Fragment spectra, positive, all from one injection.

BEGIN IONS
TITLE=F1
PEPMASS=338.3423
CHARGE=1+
338.342 100 precursor
321.316 37 C22H41O+ (NH3 lost)
303.305 32 C22H39+ (H2O + NH3 lost)
97.101 25 C7H13+
109.101 17 C8H13+
83.086 17 C6H11+
111.117 16 C8H15+
95.086 15 C7H11+
81.070 12 C6H9+
114.092 12 C6H12NO+
135.117 11 C10H15+
149.133 11 C11H17+ (C11H27NO lost)
71.086 11 C5H11+
128.107 11 C7H14NO+
57.070 11 C4H9+
121.102 10 C9H13+
123.117 10 C9H15+
69.070 6 C5H9+
163.148 6 C12H19+ (C10H25NO lost)
85.101 6 C6H13+
125.096 5 C8H13O+
100.076 4 C5H10NO+
177.164 4 C13H21+ (C9H23NO lost)
97.065 4 C6H9O+
125.133 4 C9H17+
254.248 4
107.086 3 C8H11+
111.081 3 C7H11O+
END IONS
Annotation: [M+H]+ of FA 22:1 amide, C22H43NO; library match, given at the level the spectrum supports.

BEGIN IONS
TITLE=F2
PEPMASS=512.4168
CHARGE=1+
133.086 100 C6H13O3+
89.060 69 C4H9O2+
327.202 62 C14H31O8+ (C12H27N lost)
177.113 27 C8H17O4+
283.263 10
256.264 8 C16H34NO+
57.071 7 C4H9+
491.302 6
317.082 5
239.149 5 C10H23O6+
241.809 5
END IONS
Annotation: C26H58NO8+; most likely C26H54O8 as [M+NH4]+. No structure assigned. Class: Organooxygen compounds.
Candidates for C26H54O8 [M+NH4]+, with the chance of each: 30% Dodecylheptaglycol, CCCCCCCCCCCCOCCOCCOCCOCCOCCOCCOCCO | 5% CCCCCCCCCCC(C)OCCOCCOCCOCCOCCOCCOCCO (in silico) | 65% not listed

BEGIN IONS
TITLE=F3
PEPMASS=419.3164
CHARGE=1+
71.086 100 C5H11+
149.023 100 C8H5O3+
85.101 67 C6H13+
57.070 32 C4H9+
207.100 20
177.089 8
107.050 5 C7H7O+
402.987 4
60.016 3
END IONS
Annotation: Best formula C26H42O4 as [M+H]+; not identified further.

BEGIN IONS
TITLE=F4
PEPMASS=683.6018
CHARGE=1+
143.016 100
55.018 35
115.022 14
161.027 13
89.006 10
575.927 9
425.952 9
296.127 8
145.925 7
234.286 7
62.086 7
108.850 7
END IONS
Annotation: Not annotated.

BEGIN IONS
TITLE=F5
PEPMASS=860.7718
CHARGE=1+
561.488 100 C36H65O4+
575.503 92 C37H67O4+
589.526 51
95.086 19 C7H11+
81.070 17 C6H9+
END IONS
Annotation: Lipid: TG 51:3 (C54H98O6, [M+NH4]+).

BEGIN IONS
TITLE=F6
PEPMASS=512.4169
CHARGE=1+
133.086 100 C6H13O3+
327.202 76 C14H31O8+ (C12H27N lost)
89.060 71 C4H9O2+
177.112 37 C8H17O4+
256.264 25 C16H34NO+
283.265 8
291.309 7
147.902 6
152.064 6
END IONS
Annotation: Ion formula C26H58NO8+; adduct and structure open. Class: Organooxygen compounds.

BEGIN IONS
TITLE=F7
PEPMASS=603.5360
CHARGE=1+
603.537 100 precursor
95.086 30 C7H11+
265.253 23 C18H33O+
81.070 20 C6H9+
69.070 10 C5H9+
83.086 9 C6H11+
121.101 9 C9H13+
97.101 9 C7H13+
109.102 9 C8H13+
123.117 5 C9H15+
247.242 5 C18H31+
135.116 5 C10H15+
111.117 5 C8H15+
523.590 5
93.070 4 C7H9+
109.964 4
65.086 4
END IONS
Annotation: C39H71O4+; most likely C39H72O5 as [M+H-H2O]+. No structure assigned. Class: Glycerolipids.

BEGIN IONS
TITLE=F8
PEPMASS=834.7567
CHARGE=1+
563.503 100 C36H67O4+
535.473 63 C34H63O4+
549.490 52 C35H65O4+
561.489 40 C36H65O4+
575.504 26 C37H67O4+
97.101 19 C7H13+
95.086 18 C7H11+
577.518 10 C37H69O4+
81.070 10 C6H9+
111.117 8 C8H15+
135.116 7 C10H15+
313.275 6 C19H37O3+
121.101 6 C9H13+
83.086 6 C6H11+
109.101 6 C8H13+
589.514 6
231.229 6
414.293 6
537.486 5
798.966 5
71.086 5 C5H11+
196.138 5
69.070 5 C5H9+
87.970 4
72.924 4
67.054 4 C5H7+
END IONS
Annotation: Level 3: TG 49:2 | C52H96O6 | [M+NH4]+.

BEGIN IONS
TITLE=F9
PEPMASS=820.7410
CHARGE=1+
549.489 100 C35H65O4+
521.456 38 C33H61O4+
547.471 36 C35H63O4+
291.867 26
482.051 26
311.259 25 C19H35O3+
232.185 24
131.853 21
149.908 20
END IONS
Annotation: triacylglycerol; TG 48:2; C51H94O6; [M+NH4]+. Sum composition; the individual chains are not resolved.

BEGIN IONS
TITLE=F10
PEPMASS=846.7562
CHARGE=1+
575.504 100 C37H67O4+
547.475 52 C35H63O4+
549.489 35 C35H65O4+
573.487 26 C37H65O4+
339.290 15 C21H39O3+
81.070 14 C6H9+
237.221 13 C16H29O+
95.086 8 C7H11+
121.101 7 C9H13+
311.259 7 C19H35O3+
601.515 7
239.238 6 C16H31O+
135.117 6 C10H15+
561.486 5
83.086 5 C6H11+
603.535 5 C39H71O4+
523.476 5
577.519 5 C37H69O4+
69.070 4 C5H9+
618.131 4
67.055 4 C5H7+
726.457 4
97.101 4
109.101 4
137.132 4
123.116 4
59.049 3
END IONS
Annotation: Lipid: TG 50:3 (C53H96O6, [M+NH4]+).

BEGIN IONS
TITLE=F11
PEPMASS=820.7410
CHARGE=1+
549.488 100 C35H65O4+
547.474 30 C35H63O4+
521.458 21 C33H61O4+
313.275 18 C19H37O3+
311.259 12 C19H35O3+
237.222 11 C16H29O+
575.502 11
121.102 10 C9H13+
95.086 8 C7H11+
135.117 8 C10H15+
109.101 7 C8H13+
523.473 7 C33H63O4+
81.070 7 C6H9+
97.101 4 C7H13+
123.117 4
219.211 4
577.511 4
57.070 3
83.086 3
111.081 3
137.132 3
67.055 3
285.241 3
71.086 3
149.133 3
239.237 2
563.507 2
69.070 2
END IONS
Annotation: [M+NH4]+ of TG 48:2, C51H94O6 (rule-based lipid annotation).

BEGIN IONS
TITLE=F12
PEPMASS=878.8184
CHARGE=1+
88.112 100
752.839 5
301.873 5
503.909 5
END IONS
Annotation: Ion formula C55H108NO6+; adduct and structure open.

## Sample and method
Source: Homo sapiens
Acquired on: Thermo Q Exactive Orbitrap
Strain: 22Rv1
Extract: butanol-methanol 1:1
Genotype: THEM6 knockout 1 (CRISPR)
Material: prostate cancer cells
Sample: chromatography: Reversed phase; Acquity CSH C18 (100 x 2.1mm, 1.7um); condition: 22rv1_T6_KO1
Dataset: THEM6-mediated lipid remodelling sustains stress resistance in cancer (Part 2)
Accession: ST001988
